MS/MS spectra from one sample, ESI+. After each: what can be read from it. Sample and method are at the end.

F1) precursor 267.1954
{67.055, 992} <C5H7+>
{71.050, 457} <C4H7O+>
{79.055, 1000} <C6H7+>
{81.034, 639} <C5H5O+>
{81.071, 851} <C6H9+>
{91.055, 733} <C7H7+>
{93.070, 947} <C7H9+>
{95.086, 769} <C7H11+>
{107.086, 480} <C8H11+>
{121.101, 580} <C9H13+>
Annotation?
Composition C16H27O3+; not identified further. Confidence 1.00. Energy setting: 27.5.

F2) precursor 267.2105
{81.034, 228}
{81.071, 153} <C6H9+>
{131.086, 149} <C10H11+>
{155.086, 228} <C12H11+>
{157.101, 166} <C12H13+>
{169.101, 265} <C13H13+>
{183.117, 254} <C14H15+>
{197.133, 251} <C15H17+>
{211.148, 203} <C16H19+>
{267.211, 1000} <C20H27+ precursor>
Best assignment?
Composition C20H27+; not identified further. Confidence 1.00. Energy setting: 27.5.

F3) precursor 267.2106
{131.086, 126} <C10H11+>
{155.086, 163} <C12H11+>
{157.101, 115} <C12H13+>
{169.101, 219} <C13H13+>
{183.117, 278} <C14H15+>
{197.133, 301} <C15H17+>
{209.133, 152} <C16H17+>
{211.148, 178} <C16H19+>
{225.164, 139} <C17H21+>
{267.211, 1000} <C20H27+ precursor>
What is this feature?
Composition C20H27+; not identified further. Confidence 1.00. Energy setting: 27.5.

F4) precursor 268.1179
{84.045, 249} <C4H6NO+>
{85.029, 511} <C4H5O2+>
{91.055, 192} <C7H7+>
{138.055, 659} <C7H8NO2+>
{162.091, 320} <C10H12NO+>
{191.070, 240} <C11H11O3+>
{208.097, 469} <C11H14NO3+>
{236.092, 231} <C12H14NO4+>
{250.107, 219} <C13H16NO4+>
{268.118, 1000} <C13H18NO5+ precursor>
What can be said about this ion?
Composition C13H18NO5+; not identified further. Confidence 0.99. Energy setting: 27.5.

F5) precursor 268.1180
{136.062, 107}
{164.071, 86} <C9H10NO2+>
{166.050, 39} <C8H8NO3+>
{166.086, 160} <C9H12NO2+>
{196.097, 104} <C10H14NO3+>
{236.092, 106} <C12H14NO4+>
{237.099, 59} <C12H15NO4+•>
{238.071, 96} <C11H12NO5+>
{238.107, 177} <C12H16NO4+>
{268.118, 1000} <C13H18NO5+ precursor>
Best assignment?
Composition C13H18NO5+; not identified further. Confidence 0.92. Energy setting: 27.5.

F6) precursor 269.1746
{57.034, 343} <C3H5O+>
{67.055, 785} <C5H7+>
{69.071, 336} <C5H9+>
{79.055, 469} <C6H7+>
{81.071, 1000} <C6H9+>
{93.070, 742} <C7H9+>
{95.086, 342} <C7H11+>
{107.086, 407} <C8H11+>
{149.133, 458} <C11H17+>
{269.174, 422} <C15H25O4+ precursor>
What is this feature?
Composition C15H25O4+; not identified further. Confidence 1.00. Energy setting: 27.5.

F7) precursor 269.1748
{57.034, 321} <C3H5O+>
{67.055, 771} <C5H7+>
{69.071, 311} <C5H9+>
{79.055, 491} <C6H7+>
{81.071, 1000} <C6H9+>
{93.070, 698} <C7H9+>
{95.086, 293} <C7H11+>
{107.086, 398} <C8H11+>
{149.133, 390} <C11H17+>
{269.174, 539} <C15H25O4+ precursor>
What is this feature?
Composition C15H25O4+; not identified further. Confidence 1.00. Energy setting: 27.5.

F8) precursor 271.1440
{108.081, 152} <C7H10N+>
{211.099, 221} <C14H13NO+•>
{213.102, 198} <C13H13N2O+>
{226.123, 457} <C15H16NO+>
{227.118, 218} <C14H15N2O+>
{228.126, 322} <C14H16N2O+•>
{243.149, 327} <C15H19N2O+>
{255.113, 178} <C15H15N2O2+>
{256.121, 247} <C15H16N2O2+•>
{271.144, 1000} <C16H19N2O2+ precursor>
Best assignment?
Ion C16H19N2O2+, likely [M+H]+ of C16H18N2O2; structure open. Confidence 0.89. Energy setting: 27.5.

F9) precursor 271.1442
{108.081, 154} <C7H10N+>
{197.084, 199} <C13H11NO+•>
{211.099, 277} <C14H13NO+•>
{213.103, 232} <C13H13N2O+>
{226.123, 679} <C15H16NO+>
{227.118, 253} <C14H15N2O+>
{228.126, 398} <C14H16N2O+•>
{243.150, 400} <C15H19N2O+>
{256.121, 163} <C15H16N2O2+•>
{271.144, 1000} <C16H19N2O2+ precursor>
Which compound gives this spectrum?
Ion C16H19N2O2+, likely [M+H]+ of C16H18N2O2; structure open. Confidence 0.94. Energy setting: 27.5.

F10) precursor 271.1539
{57.034, 257} <C3H5O+>
{67.055, 647} <C5H7+>
{81.071, 632} <C6H9+>
{91.055, 454} <C7H7+>
{105.070, 493} <C8H9+>
{107.086, 406} <C8H11+>
{109.102, 755} <C8H13+>
{133.101, 1000} <C10H13+>
{151.112, 651} <C10H15O+>
{271.154, 579} <C14H23O5+ precursor>
Best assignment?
Composition C14H23O5+; not identified further. Confidence 0.99. Energy setting: 27.5.

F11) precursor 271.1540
{67.055, 695} <C5H7+>
{79.055, 284} <C6H7+>
{81.071, 662} <C6H9+>
{91.055, 646} <C7H7+>
{93.070, 285} <C7H9+>
{105.070, 553} <C8H9+>
{107.086, 503} <C8H11+>
{109.102, 859} <C8H13+>
{133.101, 1000} <C10H13+>
{151.112, 592} <C10H15O+>
Which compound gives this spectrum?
Composition C14H23O5+; not identified further. Confidence 0.99. Energy setting: 27.5.

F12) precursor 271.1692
{67.055, 95} <C5H7+>
{81.071, 93} <C6H9+>
{91.055, 109} <C7H7+>
{117.070, 167} <C9H9+>
{144.057, 110} <C10H8O+•>
{159.081, 1000} <C11H11O+>
{173.096, 93} <C12H13O+>
{185.096, 93} <C13H13O+>
{253.159, 94} <C18H21O+>
{271.169, 910} <C18H23O2+ precursor>
Best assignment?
Composition C18H23O2+; not identified further. Confidence 1.00. Energy setting: 27.5.

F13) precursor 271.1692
{67.055, 95} <C5H7+>
{81.071, 93} <C6H9+>
{91.055, 109} <C7H7+>
{117.070, 167} <C9H9+>
{144.057, 110} <C10H8O+•>
{159.081, 1000} <C11H11O+>
{173.096, 93} <C12H13O+>
{185.096, 93} <C13H13O+>
{253.159, 94} <C18H21O+>
{271.169, 910} <C18H23O2+ precursor>
What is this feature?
Composition C18H23O2+; not identified further. Confidence 1.00. Energy setting: 27.5.

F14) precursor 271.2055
{119.086, 221} <C9H11+>
{133.101, 166} <C10H13+>
{145.101, 240} <C11H13+>
{157.101, 330} <C12H13+>
{159.117, 357} <C12H15+>
{170.109, 181} <C13H14+•>
{171.117, 228} <C13H15+>
{183.117, 146} <C14H15+>
{185.133, 517} <C14H17+>
{271.206, 1000} <C19H27O+ precursor>
Which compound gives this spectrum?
Composition C19H27O+; not identified further. Confidence 1.00. Energy setting: 27.5.

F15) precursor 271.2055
{119.086, 178} <C9H11+>
{145.101, 249} <C11H13+>
{157.101, 272} <C12H13+>
{159.117, 304} <C12H15+>
{170.109, 159} <C13H14+•>
{171.117, 185} <C13H15+>
{183.117, 135} <C14H15+>
{185.133, 443} <C14H17+>
{197.133, 102} <C15H17+>
{271.206, 1000} <C19H27O+ precursor>
Which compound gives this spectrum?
Composition C19H27O+; not identified further. Confidence 1.00. Energy setting: 27.5.

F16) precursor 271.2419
{69.071, 197} <C5H9+>
{81.071, 326} <C6H9+>
{93.070, 191} <C7H9+>
{95.086, 262} <C7H11+>
{105.070, 286} <C8H9+>
{107.086, 234} <C8H11+>
{109.102, 184} <C8H13+>
{119.086, 173} <C9H11+>
{187.148, 165} <C14H19+>
{271.242, 1000} <C20H31+ precursor>
Which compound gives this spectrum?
Composition C20H31+; not identified further. Confidence 1.00. Energy setting: 27.5.

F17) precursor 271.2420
{81.071, 345} <C6H9+>
{93.070, 269} <C7H9+>
{95.086, 296} <C7H11+>
{107.086, 270} <C8H11+>
{109.102, 228} <C8H13+>
{119.086, 236} <C9H11+>
{121.102, 281} <C9H13+>
{145.101, 203} <C11H13+>
{159.117, 243} <C12H15+>
{271.242, 1000} <C20H31+ precursor>
What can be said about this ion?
Composition C20H31+; not identified further. Confidence 1.00. Energy setting: 27.5.

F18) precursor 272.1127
{65.039, 43} <C5H5+>
{69.034, 51} <C4H5O+>
{85.029, 106} <C4H5O2+>
{92.050, 493} <C6H6N+>
{93.058, 45}
{94.066, 76} <C6H8N+>
{97.029, 49} <C5H5O2+>
{110.060, 1000} <C6H8NO+>
{178.049, 53} <C9H8NO3+>
{272.113, 191} <C12H18NO6+ precursor>
What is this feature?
Ion C12H18NO6+, likely [M+H]+ of C12H17NO6; structure open. Confidence 0.97. Energy setting: 27.5.

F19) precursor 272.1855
{62.061, 144} <C2H8NO+>
{72.045, 168} <C3H6NO+>
{81.071, 150} <C6H9+>
{91.055, 134} <C7H7+>
{100.076, 132} <C5H10NO+>
{210.149, 360} <C12H20NO2+>
{211.133, 126} <C12H19O3+>
{228.159, 859} <C12H22NO3+>
{254.175, 152} <C14H24NO3+>
{272.186, 1000} <C14H26NO4+ precursor>
Identity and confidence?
Composition C14H26NO4+; not identified further. Confidence 0.99. Energy setting: 27.5.

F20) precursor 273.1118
{79.055, 408} <C6H7+>
{97.065, 481} <C6H9O+>
{133.029, 165} <C8H5O2+>
{162.031, 189} <C9H6O3+•>
{163.039, 161} <C9H7O3+>
{173.023, 1000}
{177.055, 324} <C10H9O3+>
{215.070, 500} <C13H11O3+>
{241.086, 618} <C15H13O3+>
{273.112, 654} <C16H17O4+ precursor>
What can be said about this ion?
Composition C16H17O4+; not identified further. Confidence 0.98. Energy setting: 27.5.

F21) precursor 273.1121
{86.097, 250}
{121.065, 262} <C8H9O+>
{149.060, 483} <C9H9O2+>
{151.076, 310} <C9H11O2+>
{153.070, 780} <C12H9+>
{181.065, 1000} <C13H9O+>
{209.060, 214} <C14H9O2+>
{213.091, 585} <C14H13O2+>
{241.086, 534} <C15H13O3+>
{273.112, 392} <C16H17O4+ precursor>
What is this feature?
Precursor ion composition C16H17O4+; no structure assigned. Energy setting: 27.5.

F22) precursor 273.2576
{69.071, 334} <C5H9+>
{81.071, 700} <C6H9+>
{93.070, 362} <C7H9+>
{95.086, 738} <C7H11+>
{107.086, 534} <C8H11+>
{109.102, 637} <C8H13+>
{121.101, 479} <C9H13+>
{123.117, 404} <C9H15+>
{149.133, 475} <C11H17+>
{273.257, 1000} <C20H33+ precursor>
Annotation?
Composition C20H33+; not identified further. Confidence 1.00. Energy setting: 27.5.

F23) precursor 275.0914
{69.071, 163} <C5H9+>
{79.055, 145} <C6H7+>
{97.065, 223} <C6H9O+>
{133.029, 165} <C8H5O2+>
{149.023, 171} <C8H5O3+>
{178.026, 233} <C9H6O4+•>
{179.034, 1000} <C9H7O4+>
{189.018, 386}
{231.065, 307} <C13H11O4+>
{275.091, 791} <C15H15O5+ precursor>
Which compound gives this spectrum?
Best ion formula, uncertain: C15H15O5+. Confidence 0.76. Energy setting: 27.5.

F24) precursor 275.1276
{91.055, 1000} <C7H7+>
{105.070, 167} <C8H9+>
{117.070, 373} <C9H9+>
{119.049, 197} <C8H7O+>
{131.086, 376} <C10H11+>
{159.081, 183} <C11H11O+>
{201.128, 335} <C14H17O+>
{229.122, 176} <C15H17O2+>
{247.133, 154} <C15H19O3+>
{275.128, 467} <C16H19O4+ precursor>
Which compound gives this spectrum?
Composition C16H19O4+; not identified further. Confidence 1.00. Energy setting: 27.5.

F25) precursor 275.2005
{55.055, 251} <C4H7+>
{67.055, 291} <C5H7+>
{79.055, 341} <C6H7+>
{81.071, 361} <C6H9+>
{91.055, 387} <C7H7+>
{93.070, 312} <C7H9+>
{105.070, 340} <C8H9+>
{119.086, 279} <C9H11+>
{257.190, 307} <C18H25O+>
{275.201, 1000} <C18H27O2+ precursor>
What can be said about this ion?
Composition C18H27O2+; not identified further. Class: Fatty Acyls. Confidence 1.00. Energy setting: 27.5.

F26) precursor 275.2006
{67.055, 186} <C5H7+>
{79.055, 208} <C6H7+>
{81.071, 196} <C6H9+>
{91.055, 355} <C7H7+>
{93.071, 209} <C7H9+>
{105.070, 497} <C8H9+>
{119.086, 304} <C9H11+>
{133.101, 316} <C10H13+>
{147.117, 190} <C11H15+>
{275.201, 1000} <C18H27O2+ precursor>
What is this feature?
Composition C18H27O2+; not identified further. Class: Fatty Acyls. Confidence 1.00. Energy setting: 27.5.

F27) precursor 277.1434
{55.055, 155} <C4H7+>
{67.055, 41} <C5H7+>
{79.055, 49} <C6H7+>
{81.071, 54} <C6H9+>
{93.070, 63} <C7H9+>
{95.086, 39}
{97.065, 36}
{107.086, 39}
{121.029, 48} <C7H5O2+>
{149.023, 1000} <C8H5O3+>
What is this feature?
Ion C16H21O4+, likely [M+H]+ of C16H20O4; structure open. Class: Benzene and substituted derivatives. Confidence 0.81. Energy setting: 27.5.

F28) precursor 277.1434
{55.055, 155} <C4H7+>
{67.055, 41} <C5H7+>
{79.055, 49} <C6H7+>
{81.071, 54} <C6H9+>
{93.070, 63} <C7H9+>
{95.086, 39}
{97.065, 36}
{107.086, 39}
{121.029, 48} <C7H5O2+>
{149.023, 1000} <C8H5O3+>
Identity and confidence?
Composition C16H21O4+; not identified further. Class: Benzene and substituted derivatives. Confidence 1.00. Energy setting: 27.5.
Candidates for C16H20O4 [M+H]+, with the chance of each: 9% Phthalic acid, isobutyl 2-methylallyl ester, C=C(C)COC(=O)c1ccccc1C(=O)OCC(C)C; 4% C=C(C)COC(=O)c1ccccc1C(=O)OCCCC (in silico); 87% none of these

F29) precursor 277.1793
{55.019, 107} <C3H3O+>
{67.055, 97} <C5H7+>
{79.055, 126} <C6H7+>
{81.071, 377} <C6H9+>
{93.070, 117} <C7H9+>
{95.086, 108} <C7H11+>
{107.086, 83} <C8H11+>
{109.065, 128} <C7H9O+>
{111.044, 123} <C6H7O2+>
{137.060, 1000} <C8H9O2+>
What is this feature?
Composition C17H25O3+; not identified further. Confidence 1.00. Energy setting: 27.5.

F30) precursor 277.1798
{55.019, 97} <C3H3O+>
{67.055, 77} <C5H7+>
{79.055, 114} <C6H7+>
{81.071, 375} <C6H9+>
{93.070, 89} <C7H9+>
{95.086, 81} <C7H11+>
{109.065, 154} <C7H9O+>
{111.044, 126} <C6H7O2+>
{137.060, 1000} <C8H9O2+>
{277.180, 73} <C17H25O3+ precursor>
What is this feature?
Composition C17H25O3+; not identified further. Confidence 1.00. Energy setting: 27.5.

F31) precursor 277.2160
{67.055, 292} <C5H7+>
{79.055, 714} <C6H7+>
{81.071, 364} <C6H9+>
{91.055, 286} <C7H7+>
{93.070, 1000} <C7H9+>
{95.086, 240} <C7H11+>
{107.086, 469} <C8H11+>
{121.101, 419} <C9H13+>
{135.117, 430} <C10H15+>
{277.216, 583} <C18H29O2+ precursor>
Annotation?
FA 18:3;O, C18H30O3, [M+H-H2O]+ (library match). Only the carbons, unsaturation and extra oxygens of the chain are known. Class: fatty acid. Energy setting: 27.5.

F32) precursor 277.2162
{57.071, 458} <C4H9+>
{67.055, 106} <C5H7+>
{79.055, 155} <C6H7+>
{81.071, 123} <C6H9+>
{93.071, 255} <C7H9+>
{107.086, 134} <C8H11+>
{121.101, 109} <C9H13+>
{179.107, 281} <C11H15O2+>
{235.169, 1000} <C15H23O2+>
{277.216, 279} <C18H29O2+ precursor>
Annotation?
Composition C18H29O2+; not identified further. Confidence 1.00. Energy setting: 27.5.

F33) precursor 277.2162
{67.055, 319} <C5H7+>
{79.055, 672} <C6H7+>
{81.071, 329} <C6H9+>
{93.070, 1000} <C7H9+>
{95.086, 235} <C7H11+>
{107.086, 479} <C8H11+>
{121.101, 417} <C9H13+>
{135.117, 582} <C10H15+>
{149.133, 255} <C11H17+>
{277.216, 702} <C18H29O2+ precursor>
Identity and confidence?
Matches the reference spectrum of FA 18:3;O: C18H30O3, ion [M+H-H2O]+. Only the carbons, unsaturation and extra oxygens of the chain are known. (fatty acid). Energy setting: 27.5.

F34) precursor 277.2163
{67.055, 414} <C5H7+>
{79.055, 447} <C6H7+>
{81.071, 415} <C6H9+>
{91.055, 228} <C7H7+>
{93.070, 595} <C7H9+>
{95.050, 553} <C6H7O+>
{95.086, 221} <C7H11+>
{107.086, 245} <C8H11+>
{151.112, 290} <C10H15O+>
{277.216, 1000} <C18H29O2+ precursor>
What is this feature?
Composition C18H29O2+; not identified further. Confidence 1.00. Energy setting: 27.5.

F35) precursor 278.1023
{118.065, 173} <C8H8N+>
{146.060, 78} <C9H8NO+>
{148.112, 25} <C10H14N+>
{190.086, 486} <C11H12NO2+>
{206.081, 29} <C11H12NO3+>
{218.081, 117} <C12H12NO3+>
{220.097, 56} <C12H14NO3+>
{246.076, 81} <C13H12NO4+>
{248.092, 34} <C13H14NO4+>
{278.102, 1000} <C14H16NO5+ precursor>
Annotation?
Ion C14H16NO5+, likely [M+H]+ of C14H15NO5; structure open. Confidence 0.82. Energy setting: 27.5.

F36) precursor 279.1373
{55.055, 365} <C4H7+>
{58.996, 158} <C2H3S+>
{83.086, 315} <C6H11+>
{86.991, 142} <C3H3OS+>
{116.017, 591} <C4H6NOS+>
{144.011, 253} <C5H6NO2S+>
{149.023, 160} <C8H5O3+>
{159.084, 64} <C8H15OS+>
{162.022, 1000} <C5H8NO3S+>
{262.111, 199} <C11H20NO4S+>
Annotation?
Composition C11H23N2O4S+; not identified further. Class: Carboxylic acids and derivatives. Confidence 0.99. Energy setting: 27.5.

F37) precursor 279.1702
{86.097, 1000} <C5H12N+>
{103.055, 60} <C8H7+>
{120.081, 995} <C8H10N+>
{149.023, 61}
{166.086, 71} <C9H12NO2+>
{279.171, 47} <C15H23N2O3+ precursor>
Which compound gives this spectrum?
[M+H]+ of H-Leu-Phe-OH (C15H22N2O3); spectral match. CC(C)CC(N)C(=O)NC(Cc1ccccc1)C(=O)O No standard was run, so an isomer is possible. Belongs to Organic acids and derivatives / Carboxylic acids and derivatives. Energy setting: 27.5.

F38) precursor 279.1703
{69.071, 115} <C5H9+>
{86.097, 1000} <C5H12N+>
{120.081, 78} <C8H10N+>
{149.023, 65} <C8H5O3+>
{166.086, 48} <C9H12NO2+>
Annotation?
Ion C15H23N2O3+, likely [M+H]+ of C15H22N2O3; structure open. Class: Carboxylic acids and derivatives. Confidence 1.00. Energy setting: 27.5.
Candidates for C15H22N2O3 [M+H]+, with the chance of each: 17% H-Ile-Phe, CCC(C)C(N)C(=O)NC(Cc1ccccc1)C(=O)O; 6% H-Leu-Phe-OH, CC(C)CC(N)C(=O)NC(Cc1ccccc1)C(=O)O; 77% none of these

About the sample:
Source given for the study: Hydrangea macrophylla
Instrument: Q Exactive
Data set: Reference metabolome of Hydrangea macrophylla, several tissues, redundant spectra removed
